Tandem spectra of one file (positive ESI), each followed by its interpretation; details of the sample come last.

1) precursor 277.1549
86.0970 -- 31 <C5H12N+>
107.0495 -- 34 <C7H7O+>
114.0917 -- 8 <C6H12NO+>
119.0494 -- 4 <C8H7O+>
136.0758 -- 100 <C8H10NO+>
171.1129 -- 17 <C8H15N2O2+>
204.1385 -- 12 <C13H18NO+>
232.1333 -- 6 <C14H18NO2+>
249.1599 -- 9 <C14H21N2O2+>
277.1547 -- 13 <precursor>
Annotation: [M+H]+ of Cyclo(Tyr-Leu) (C15H20N2O3); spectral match. CC(C)CC1NC(=O)C(Cc2ccc(O)cc2)NC1=O Stereochemistry is not determined. Retention time: 1.4 min.

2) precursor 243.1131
91.0547 -- 10 <C7H7+>
114.0552 -- 5 <C5H8NO2+>
151.0503 -- 5 <C7H7N2O2+>
152.0581 -- 32 <C7H8N2O2+•>
160.1121 -- 49 <C11H14N+>
170.0965 -- 18 <C12H12N+>
187.1230 -- 100 <C12H15N2+>
197.1075 -- 6 <C13H13N2+>
215.1179 -- 52 <C13H15N2O+>
243.1128 -- 17 <precursor>
Annotation: Composition C14H15N2O2+; not identified further. Estimated probability 1.00. Retention time: 1.4 min.

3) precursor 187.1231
70.0658 -- 10 <C4H8N+>
91.0547 -- 2
132.0808 -- 3
160.1121 -- 100 <C11H14N+>
170.0965 -- 26 <C12H12N+>
187.1231 -- 56 <precursor>
Annotation: Composition C12H15N2+; not identified further. Estimated probability 1.00. Retention time: 1.5 min.

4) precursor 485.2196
131.0492 -- 3
151.0505 -- 9 <C7H7N2O2+>
152.0582 -- 44 <C7H8N2O2+•>
160.1123 -- 3
187.1233 -- 14 <C12H15N2+>
215.1178 -- 16 <C13H15N2O+>
218.1820 -- 7
218.2086 -- 5
243.1129 -- 100 <C14H15N2O2+>
303.3308 -- 3
Annotation: Composition C28H29N4O4+; not identified further. Estimated probability 0.92. Retention time: 1.5 min.

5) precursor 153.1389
70.0658 -- 31 <C4H8N+>
83.0610 -- 21 <C4H7N2+>
84.0814 -- 9 <C5H10N+>
97.0765 -- 5 <C5H9N2+>
111.0921 -- 30 <C6H11N2+>
124.1124 -- 100 <C8H14N+>
125.0713 -- 6
126.1280 -- 57 <C8H16N+>
138.0788 -- 9
153.1387 -- 80 <precursor>
Annotation: Composition C9H17N2+; not identified further. Estimated probability 0.98. Retention time: 1.5 min.

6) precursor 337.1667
70.0658 -- 11 <C4H8N+>
74.0972 -- 3 <C4H12N+>
84.9602 -- 5
156.0810 -- 8 <C11H10N+>
183.0918 -- 15 <C12H11N2+>
212.1184 -- 43 <C13H14N3+>
246.1112 -- 5 <C12H14N4O2+•>
264.1491 -- 7 <C17H18N3+>
268.1084 -- 6 <C15H14N3O2+>
337.1659 -- 100 <precursor>
Annotation: Ion C19H21N4O2+, likely [M+H]+ of C19H20N4O2; structure open. Estimated probability 0.92. Retention time: 1.6 min.
Possible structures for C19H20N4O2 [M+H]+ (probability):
- 11% O=C1C2Cc3[nH]cnc3C(Cc3ccccc3)N2C(=O)C2CCCN12 (in silico)
- 4% O=C1NC(Cc2ncn3c2CCc2ccccc2-3)C(=O)N2CCCC12 (in silico)
- 85% none of these

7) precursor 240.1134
86.0970 -- 6
127.0869 -- 3
130.0659 -- 5 <C9H8N+>
181.0762 -- 11 <C12H9N2+>
194.1296 -- 7
195.0919 -- 8 <C13H11N2+>
217.8106 -- 14
222.1038 -- 3
223.0867 -- 100 <C14H11N2O+>
240.1132 -- 33 <precursor>
Annotation: Ion C14H14N3O+, likely [M+H]+ of C14H13N3O; structure open. Estimated probability 0.79. Retention time: 1.6 min.
Possible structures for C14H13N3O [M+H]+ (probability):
- 18% NC(=O)CCc1nccc2c1[nH]c1ccccc12 (in silico)
- 82% none of these

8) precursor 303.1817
70.0658 -- 14 <C4H8N+>
123.0918 -- 6 <C7H11N2+>
135.0919 -- 10 <C8H11N2+>
153.1024 -- 5 <C8H13N2O+>
178.1341 -- 13 <C10H16N3+>
188.1184 -- 3 <C11H14N3+>
189.1022 -- 5 <C11H13N2O+>
257.1761 -- 7 <C15H21N4+>
285.1711 -- 7 <C16H21N4O+>
303.1816 -- 100 <precursor>
Annotation: Composition C16H23N4O2+; not identified further. Estimated probability 0.99. Retention time: 1.6 min.

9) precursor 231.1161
83.0497 -- 3
84.0813 -- 3
99.0921 -- 3
101.0713 -- 4 <C4H9N2O+>
113.0713 -- 2
127.0868 -- 11 <C6H11N2O+>
138.0916 -- 4 <C8H12NO+>
155.1180 -- 20 <C8H15N2O+>
183.1129 -- 100 <C9H15N2O2+>
231.1136 -- 4
Annotation: Composition C10H19N2O2S+; not identified further. Class: Carboximidic acids and derivatives. Estimated probability 1.00. Retention time: 1.6 min.

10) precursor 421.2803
57.0704 -- 6 <C4H9+>
70.0655 -- 11 <C4H8N+>
74.0971 -- 100 <C4H12N+>
75.1002 -- 28
101.8998 -- 3
211.1442 -- 32 <C11H19N2O2+>
Annotation: Composition C22H37N4O4+; not identified further. Estimated probability 0.98. Retention time: 1.6 min.
Possible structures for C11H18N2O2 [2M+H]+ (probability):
- 30% Cyclo(proline-leucine), CC(C)CC1NC(=O)C2CCCN2C1=O
- 70% none of these

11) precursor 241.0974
123.0555 -- 4 <C6H7N2O+>
181.0762 -- 12 <C12H9N2+>
181.0970 -- 4
193.0973 -- 3
195.0918 -- 9 <C13H11N2+>
213.1023 -- 8 <C13H13N2O+>
223.0867 -- 100 <C14H11N2O+>
241.0972 -- 73 <precursor>
Annotation: Composition C14H13N2O2+; not identified further. Estimated probability 1.00. Retention time: 1.7 min.

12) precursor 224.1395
84.0814 -- 21 <C5H10N+>
113.0713 -- 100 <C5H9N2O+>
114.0552 -- 19 <C5H8NO2+>
137.0711 -- 26 <C7H9N2O+>
151.1231 -- 27 <C9H15N2+>
179.1180 -- 46 <C10H15N2O+>
180.1496 -- 55 <C10H18N3+>
181.1337 -- 81 <C10H17N2O+>
196.1445 -- 24 <C10H18N3O+>
224.1395 -- 26 <precursor>
Annotation: Composition C11H18N3O2+; not identified further. Estimated probability 0.93. Retention time: 1.7 min.

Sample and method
Organism or sample type: Bacillus subtilis
Study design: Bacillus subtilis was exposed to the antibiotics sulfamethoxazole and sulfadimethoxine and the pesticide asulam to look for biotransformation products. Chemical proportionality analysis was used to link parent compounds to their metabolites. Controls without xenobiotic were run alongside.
Run details: treatment: sulfadimethoxine
Title: ChemProp2-Xenobiotic Metabolism
Repository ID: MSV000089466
